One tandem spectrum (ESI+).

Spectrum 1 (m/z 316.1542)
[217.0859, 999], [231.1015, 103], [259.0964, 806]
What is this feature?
Ion formula C18H22NO4+; adduct and structure open. RT = 339 s.
Peak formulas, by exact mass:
  217.0859 C13H13O3+ (loss of C5H9NO)
  231.1015 C14H15O3+ (loss of C4H7NO)
  259.0964 C15H15O4+ (loss of C3H7N)

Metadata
Acquired on: Q Exactive
Preparation in this study: Natural product library mixture, with and without UV exposure, analysed by LC-MS on a Q Exactive.
Treatment: no UV (control)
Material: natural products mixture
Data set: NIH Natural products mixture exposed to UV light
